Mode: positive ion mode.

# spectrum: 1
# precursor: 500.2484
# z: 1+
(85.029 6) "C4H5O2+"
(141.018 16) "C6H5O4+"
(151.075 100) "C9H11O2+"
(162.113 11) "C7H16NO3+"
(163.076 13) "C10H11O2+"
(175.075 13) "C11H11O2+"
(191.107 37) "C12H15O2+"
(271.169 14) "C18H23O2+"
(289.180 63) "C18H25O3+"
(307.190 11) "C18H27O4+"
-> Likely formula C24H34O10 ([M+NH4]+, ion C24H38NO10+). Elutes at 220 s.

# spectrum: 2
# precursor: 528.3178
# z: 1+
(81.070 14) "C6H9+"
(133.101 11) "C10H13+"
(141.018 36) "C6H5O4+"
(151.112 9) "C10H15O+"
(159.117 12) "C12H15+"
(255.211 19) "C19H27+"
(273.221 10) "C19H29O+"
(281.226 72) "C21H29+"
(299.236 100) "C21H31O+"
(317.247 34) "C21H33O2+"
-> Likely formula C27H42O9 ([M+NH4]+, ion C27H46NO9+). Class: Steroids and steroid derivatives. Elutes at 222 s.

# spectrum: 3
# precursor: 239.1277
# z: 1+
(119.086 37) "C9H11+"
(133.101 39) "C10H13+"
(157.101 64) "C12H13+"
(175.112 100) "C12H15O+"
(185.096 56) "C13H13O+"
(193.101 60)
(193.122 60) "C12H17O2+"
(203.107 98) "C13H15O2+"
(221.118 77) "C13H17O3+"
(221.153 42)
-> Likely formula C13H18O4 ([M+H]+, ion C13H19O4+). Elutes at 222 s.
Candidates for C13H18O4 [M+H]+, with the chance of each: CC12CCC(=O)C(CCC(=O)O)C1CCC2=O: 0.11; O=C(O)CCC1C2C=CC(C2)C1CCC(=O)O: 0.03; not listed: 0.86

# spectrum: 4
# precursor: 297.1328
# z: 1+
(95.086 5) "C7H11+"
(163.076 5) "C10H11O2+"
(179.070 100) "C10H11O3+"
(205.086 30) "C12H13O3+"
(223.096 6) "C12H15O4+"
(237.112 85) "C13H17O4+"
(261.149 6)
(261.185 7)
(279.123 7) "C15H19O5+"
(297.133 17) "precursor"
-> Likely formula C15H20O6 ([M+H]+, ion C15H21O6+). Elutes at 223 s.

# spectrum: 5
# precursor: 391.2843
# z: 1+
(71.086 15) "C5H11+"
(81.070 10) "C6H9+"
(85.029 13) "C4H5O2+"
(145.101 10) "C11H13+"
(149.023 89) "C8H5O3+"
(159.117 11) "C12H15+"
(213.164 19) "C16H21+"
(337.253 11) "C24H33O+"
(355.264 100) "C24H35O2+"
(356.267 10)
-> The ion is C24H39O4+. Class: Steroids and steroid derivatives. Elutes at 223 s.

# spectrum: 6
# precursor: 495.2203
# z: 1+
(85.029 7) "C4H5O2+"
(125.096 7) "C8H13O+"
(149.096 11) "C10H13O+"
(165.091 100) "C10H13O2+"
(177.091 9) "C11H13O2+"
(189.091 7) "C12H13O2+"
(203.107 22) "C13H15O2+"
(283.169 25) "C19H23O2+"
(301.179 39) "C19H25O3+"
(319.190 22) "C19H27O4+"
-> The ion is C25H35O10+. Elutes at 224 s.

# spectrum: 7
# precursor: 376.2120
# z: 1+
(149.096 8) "C10H13O+"
(158.081 5) "C7H12NO3+"
(165.091 100) "C10H13O2+"
(166.095 5)
(177.091 8) "C11H13O2+"
(189.091 8) "C12H13O2+"
(203.107 22) "C13H15O2+"
(205.123 5) "C13H17O2+"
(283.169 13) "C19H23O2+"
(301.179 18) "C19H25O3+"
-> The ion is C21H30NO5+. Elutes at 224 s.

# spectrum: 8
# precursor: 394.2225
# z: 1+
(85.029 15) "C4H5O2+"
(149.096 8) "C10H13O+"
(165.091 100) "C10H13O2+"
(179.143 12) "C12H19O+"
(203.107 20) "C13H15O2+"
(219.138 33) "C14H19O2+"
(237.148 13) "C14H21O3+"
(283.169 15) "C19H23O2+"
(301.179 26) "C19H25O3+"
(376.212 10) "C21H30NO5+"
-> Likely formula C21H31NO6 ([M+H]+, ion C21H32NO6+). Elutes at 224 s.

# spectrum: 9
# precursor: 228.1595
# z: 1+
(60.045 17) "C2H6NO+"
(67.055 19) "C5H7+"
(69.070 6) "C5H9+"
(81.070 46) "C6H9+"
(123.117 57) "C9H15+"
(135.117 6)
(140.143 100) "C9H18N+"
(151.112 6)
(182.154 32) "C11H20NO+"
(186.149 40) "C10H20NO2+"
-> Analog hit: 1-acetamido-4-methylcyclohexane-1-carboxylic acid | CC(=O)NC1(C(=O)O)CCC(C)CC1 | [M+H]+ | delta +28.0313 | +C2H4. Ion C12H22NO3+, neutral C12H21NO3. The link is tentative. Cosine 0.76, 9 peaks. Elutes at 225 s.

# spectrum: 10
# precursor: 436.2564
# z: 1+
(95.086 16) "C7H11+"
(97.101 18) "C7H13+"
(109.101 19) "C8H13+"
(119.086 14) "C9H11+"
(123.117 20) "C9H15+"
(133.101 22) "C10H13+"
(141.018 30) "C6H5O4+"
(189.164 86) "C14H21+"
(207.175 100) "C14H23O+"
(225.185 37) "C14H25O2+"
-> Likely formula C20H34O9 ([M+NH4]+, ion C20H38NO9+). Elutes at 226 s.

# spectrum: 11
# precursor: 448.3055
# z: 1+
(76.040 20) "C2H6NO2+"
(81.070 18) "C6H9+"
(179.143 36) "C12H19O+"
(195.138 14) "C12H19O2+"
(219.138 31) "C14H19O2+"
(237.148 100) "C14H21O3+"
(319.242 19) "C24H31+"
(337.252 31) "C24H33O+"
(412.285 37) "C26H38NO3+"
(413.181 17)
-> The ion is C26H42NO5+. Elutes at 226 s.
Candidates for C26H43NO6 [M+H-H2O]+, with the chance of each: glycocholic acid, CC(CCC(=O)NCC(=O)O)C1CCC2C3C(O)CC4CC(O)CCC4(C)C3CC(O)C12C: 0.08; glycohyocholic acid, CC(CCC(=O)NCC(=O)O)C1CCC2C3C(O)C(O)C4CC(O)CCC4(C)C3CCC12C: 0.08; not listed: 0.84

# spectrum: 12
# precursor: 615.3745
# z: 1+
(95.086 11) "C7H11+"
(129.091 29) "C7H13O2+"
(145.101 12) "C11H13+"
(227.180 10) "C17H23+"
(253.195 15) "C19H25+"
(349.289 19)
(367.300 21)
(385.310 100) "C26H41O2+"
(386.314 12)
(403.321 29) "C26H43O3+"
-> Likely formula C32H54O11 ([M+H]+, ion C32H55O11+). Class: Steroids and steroid derivatives. Elutes at 227 s.

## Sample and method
Source: Homo sapiens
Acquired on: Q Exactive
This injection: material: urine; extract: methanol; method: C18 positive ESI, Q Exactive; clinical group: healthy
Data set: Amerindians UrbanizationGradient
MassIVE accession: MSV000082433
